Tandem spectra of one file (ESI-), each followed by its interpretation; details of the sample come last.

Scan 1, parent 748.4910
140.0117:9% C2H7NO4P- / 145.0862:3% / 192.8803:4% / 196.0383:7% C5H11NO5P- / 203.1804:7% C15H23- / 257.2271:18% C19H29- / 259.1123:4% / 267.2326:75% C17H31O2- / 268.2370:6% / 295.2654:4% / 301.2170:100% C20H29O2- / 302.2219:12% / 464.2779:10% C22H43NO7P- / 568.1233:4%
Head-group and chain ions give phosphatidylethanolamine: PE 17:1_20:5, C42H72NO8P, [M-H]-. Retention 574 s. CE 30.

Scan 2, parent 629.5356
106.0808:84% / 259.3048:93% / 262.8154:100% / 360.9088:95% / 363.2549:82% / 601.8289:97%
Unknown. Retention 578 s. CE 30.

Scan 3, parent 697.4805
110.9859:9% CH4O4P- / 241.2176:12% C15H29O2- / 267.2333:29% C17H31O2- / 277.2175:46% C18H29O2- / 279.2325:100% C18H31O2- / 279.2690:9% C19H35O- / 280.2316:7% / 402.2511:8% / 435.2519:9% C21H40O7P- / 480.4922:7% / 642.7840:7%
C39H70O8P-; most likely C39H71O8P as [M-H]-. No structure assigned. Class: Glycerophospholipids. (p = 0.96). Retention 573 s. CE 30.
Structure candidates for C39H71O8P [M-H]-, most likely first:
CCCCCC=CCC=CCCCCCCCC(=O)OC(COC(=O)CCCCCCCC=CCCCCCCC)COP(=O)(O)OC (44%)
CCC=CCC=CCC=CCCCCCCCCCC(=O)OC(COC(=O)CCCCCCCCCCCCCC)COP(=O)(O)OC (7%)
CCCCC=CCC=CCCCCCCCC(=O)OC(COC(=O)CCCCCCCC=CCCCCCCCC)COP(=O)(O)OC (4%)
other (45%)

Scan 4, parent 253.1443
151.0774:12% C9H11O2- / 209.1548:100% C13H21O2- (CO2 lost)
The ion is C14H21O4-. (p = 0.98). Retention 576 s. CE 30.

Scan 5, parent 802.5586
151.0617:15% C5H11O5- / 239.2012:22% C15H27O2- / 241.2162:82% C15H29O2- / 253.2205:16% / 267.2362:17% / 279.2321:100% C18H31O2- / 281.2495:60% / 411.4829:15% / 507.2365:15% C23H40O10P- / 728.5189:50% / 751.7424:17% / 752.6215:16%
Head-group and chain ions give phosphatidylcholine: PC 15:0_18:2, C41H78NO8P, [M+CH3COO]-. Retention 572 s. CE 30.

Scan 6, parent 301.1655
59.0138:100% C2H3O2- / 87.0448:17% C4H7O2- / 99.0449:20% C5H7O2-
The ion is C15H25O6-. (p = 0.98). Retention 578 s. CE 30.

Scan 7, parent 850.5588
138.8688:9% / 257.2276:16% C19H29- / 281.2486:56% C18H33O2- / 301.2172:100% C20H29O2- / 506.3311:11% / 507.3365:11% C32H45NO4-• / 603.5907:10% / 790.5441:26% / 816.9209:11%
C47H81NO10P-; most likely C46H80NO8P as [M+HCOO]-. No structure assigned. Class: Glycerophospholipids. (p = 0.98). Retention 577 s. CE 30.

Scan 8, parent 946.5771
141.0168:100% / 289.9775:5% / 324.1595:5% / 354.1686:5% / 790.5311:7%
Unassigned. Retention 573 s. CE 30.

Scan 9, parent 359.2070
57.0345:12% C3H5O- / 59.0137:100% C2H3O2- / 87.0085:10% C3H3O3- / 109.0691:10% / 160.1999:8%
The ion is C18H31O7-. (p = 0.98). Retention 575 s. CE 30.

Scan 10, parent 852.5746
168.0431:4% C4H11NO4P- / 224.0699:5% C7H15NO5P- / 259.2430:2% / 267.2328:80% C17H31O2- / 268.2350:5% / 277.2189:2% / 295.2652:2% / 303.2328:100% C20H31O2- / 304.2357:7% / 492.3092:6% C24H47NO7P- / 528.3093:3% / 778.5380:25% C44H77NO8P- (C3H6O2 lost) / 779.5431:5%
Head-group and chain ions give phosphatidylcholine: PC 17:1_20:4, C45H80NO8P, [M+CH3COO]-. Retention 577 s. CE 30.

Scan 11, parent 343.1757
59.0139:100% C2H3O2- / 87.0089:39% C3H3O3-
The ion is C17H27O7-. (p = 0.99). Retention 575 s. CE 30.

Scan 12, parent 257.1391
87.0087:79% C3H3O3- / 99.0453:45% C5H7O2- / 153.0926:56% C9H13O2- / 197.0818:50% C10H13O4- (C3H8O lost) / 213.1129:60% C11H17O4- (C2H4O lost) / 257.1397:100% precursor
The ion is C13H21O5-. (p = 0.95). Retention 573 s. CE 30.

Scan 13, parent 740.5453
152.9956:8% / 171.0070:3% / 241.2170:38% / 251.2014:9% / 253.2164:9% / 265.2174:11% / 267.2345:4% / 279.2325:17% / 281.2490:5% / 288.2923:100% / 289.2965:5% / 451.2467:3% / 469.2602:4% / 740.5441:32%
No annotation. Retention 576 s. CE 30.

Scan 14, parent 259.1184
57.0348:14% C3H5O- / 59.0139:51% C2H3O2- / 65.0851:11% / 87.0084:90% C3H3O3- / 97.0666:17% C6H9O- / 99.0450:29% C5H7O2- / 101.8948:12% / 111.0816:12% C7H11O- / 113.0599:14% C6H9O2- / 143.0721:13% C7H11O3- / 247.9903:12% / 259.1194:100% precursor
The ion is C12H19O6-. (p = 1.00). Retention 577 s. CE 30.

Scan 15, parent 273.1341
59.0136:100% C2H3O2- / 87.0088:49% C3H3O3- / 125.0779:22% / 213.0769:69% C10H13O5- (C3H8O lost) / 273.1356:99% precursor
The ion is C13H21O6-. (p = 0.99). Retention 574 s. CE 30.

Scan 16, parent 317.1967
59.0138:100% C2H3O2- / 87.0086:39% C3H3O3- / 99.0454:53% C5H7O2- / 145.0530:24%
The ion is C16H29O6-. (p = 0.95). Retention 572 s. CE 30.

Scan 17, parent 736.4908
140.0117:36% C2H7NO4P- / 253.2180:34% C16H29O2- / 275.2033:100% / 277.2171:74% C18H29O2- / 279.2332:36% C18H31O2- / 281.2496:92% / 303.2336:85% C20H31O2-
[M-H]- of PE 36:5, C41H72NO8P (rule-based lipid annotation). Retention 572 s. CE 30.

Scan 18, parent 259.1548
59.0138:62% C2H3O2- / 87.0085:100% C3H3O3- / 99.0452:27% C5H7O2- / 111.0814:19% C7H11O- / 129.0757:14% / 259.1558:47% precursor
The ion is C13H23O5-. (p = 0.99). Retention 574 s. CE 30.

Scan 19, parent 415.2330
59.0137:100% C2H3O2- / 87.0091:14% C3H3O3- / 97.0652:16% C6H9O- / 127.9020:15%
The ion is C21H35O8-. (p = 0.94). Retention 575 s. CE 30.

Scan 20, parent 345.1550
57.0346:17% C3H5O- / 59.0138:100% C2H3O2- / 87.0090:30% C3H3O3- / 141.8133:13% / 180.0950:13% C14H12-• / 183.1591:14% / 292.1845:14% / 345.1555:20% precursor
The ion is C16H25O8-. (p = 0.97). Retention 577 s. CE 30.

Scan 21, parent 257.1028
61.0932:38% / 87.0088:84% C3H3O3- / 97.0656:46% C6H9O- / 153.0923:72% C9H13O2- / 155.0722:42% C8H11O3- / 213.1154:56% / 257.1040:100% precursor
The ion is C12H17O6-. (p = 0.99). Retention 576 s. CE 30.

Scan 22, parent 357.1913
57.0351:34% C3H5O- / 59.0140:100% C2H3O2- / 87.0088:49% C3H3O3- / 143.0726:54% / 334.3735:29% / 357.1869:45%
The ion is C18H29O7-. (p = 0.91). Retention 574 s. CE 30.

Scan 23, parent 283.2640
57.0346:1% C3H5O- / 83.0502:1% C5H7O- / 99.0450:1% C5H7O2- / 239.1652:1% / 239.2012:1% C15H27O2- (C3H8 lost) / 283.2640:100% precursor
The ion is C18H35O2-. Class: Fatty Acyls. May be an in-source fragment. (p = 1.00). Retention 576 s. CE 30.

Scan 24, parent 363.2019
59.0139:100% C2H3O2- / 97.0661:48% C6H9O- / 113.0604:44% C6H9O2- / 139.9439:30% / 340.1441:38%
The ion is C17H31O8-. (p = 0.94). Retention 575 s. CE 30.

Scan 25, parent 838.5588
168.0430:5% C4H11NO4P- / 203.1804:3% / 224.0692:5% C7H15NO5P- / 255.2328:59% C16H31O2- / 256.2364:3% / 257.2272:17% C19H29- / 301.2171:100% C20H29O2- / 302.2206:8% / 462.2979:2% / 480.3091:11% C23H47NO7P- / 764.5235:29% C43H75NO8P- (C3H6O2 lost) / 765.5240:4%
[M+CH3COO]- of PC 16:0_20:5, C44H78NO8P (rule-based lipid annotation). Retention 573 s. CE 30.

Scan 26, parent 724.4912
140.0558:16% C3H10NO5- / 241.2187:58% / 243.1962:20% C14H27O3- / 265.2178:16% C17H29O2- / 267.2325:76% C17H31O2- / 277.2174:27% C18H29O2- / 279.2344:22% / 303.2327:100% C20H31O2- / 305.2489:39% C20H33O2- / 391.8631:16% / 449.1348:16% / 724.4966:29% precursor
C40H71NO8P-; most likely C40H72NO8P as [M-H]-. No structure assigned. Class: Glycerophospholipids. (p = 0.97). Retention 576 s. CE 30.

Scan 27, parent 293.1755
76.0847:24% / 154.0461:24% / 157.8620:24% / 164.9525:27% / 193.1604:100% C13H21O- / 249.1855:59% C16H25O2- (CO2 lost) / 293.1754:32% precursor
The ion is C17H25O4-. (p = 0.94). Retention 572 s. CE 30.
Structure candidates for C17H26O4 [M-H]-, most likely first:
CC(C(=O)O)C(=O)OC1(C(C)C)C2CC3CC(C2)CC1C3 (8%)
CC(C(=O)O)C(=O)OC(C)(C)C1CC2CC1C1CCCC21 (3%)
other (89%)

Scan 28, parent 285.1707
57.0346:34% C3H5O- / 59.0139:100% C2H3O2- / 87.0087:54% C3H3O3-
The ion is C15H25O5-. (p = 0.91). Retention 574 s. CE 30.

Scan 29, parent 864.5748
168.0430:5% C4H11NO4P- / 203.1805:3% / 224.0693:4% / 257.2274:18% C19H29- / 281.2485:61% C18H33O2- / 282.2521:3% / 301.2173:100% C20H29O2- / 302.2205:6% / 506.3251:11% C25H49NO7P- / 790.5391:28% C45H77NO8P- (C3H6O2 lost) / 791.5432:4%
PC 18:1_20:5, C46H80NO8P, [M+CH3COO]-; phosphatidylcholine by its class-specific fragments. Retention 577 s. CE 30.

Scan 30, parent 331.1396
59.0138:100% C2H3O2- / 87.0089:16% C3H3O3- / 130.8427:8% / 186.9244:8% / 271.1197:11%
The ion is C15H23O8-. (p = 0.99). Retention 577 s. CE 30.

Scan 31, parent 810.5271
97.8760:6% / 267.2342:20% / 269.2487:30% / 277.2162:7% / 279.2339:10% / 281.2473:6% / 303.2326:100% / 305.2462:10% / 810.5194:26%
Not annotated. Retention 572 s. CE 30.

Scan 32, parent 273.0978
51.9589:20% / 59.0138:100% C2H3O2- / 77.0728:23% / 87.0087:44% C3H3O3- / 88.0757:20% / 109.0276:21% / 135.1479:20% / 213.0773:74% C10H13O5- (C2H4O2 lost) / 273.0993:43% precursor
The ion is C12H17O7-. (p = 0.99). Retention 573 s. CE 30.

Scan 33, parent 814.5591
168.0434:5% C4H11NO4P- / 224.0705:5% / 227.2025:7% C14H27O2- / 251.2014:32% C16H27O2- / 253.2173:4% C16H29O2- / 255.2332:19% C16H31O2- / 265.2172:100% C17H29O2- / 267.2328:36% C17H31O2- / 277.2171:33% C18H29O2- / 279.2344:12% / 281.2486:11% C18H33O2- / 305.2490:26% C20H33O2- / 492.3149:4% / 740.5220:47% C41H75NO8P- (C3H6O2 lost)
Fragments are those of a phosphatidylcholine. Mass fits PC 34:3, C42H78NO8P, as [M+CH3COO]-. Retention 577 s. CE 30.

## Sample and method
Organism: Caenorhabditis elegans
MS platform: Thermo Orbitrap ID-X Tribrid
Study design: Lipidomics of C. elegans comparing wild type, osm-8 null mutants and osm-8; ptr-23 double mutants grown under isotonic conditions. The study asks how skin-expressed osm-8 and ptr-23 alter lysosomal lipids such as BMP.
Sample metadata: genotype: wild type; method: negative mode lipidomics, C18; time: day 1 adult; material: whole worms (day 1 adults); medium: NGM plates with OP50, 51 mM NaCl
Title: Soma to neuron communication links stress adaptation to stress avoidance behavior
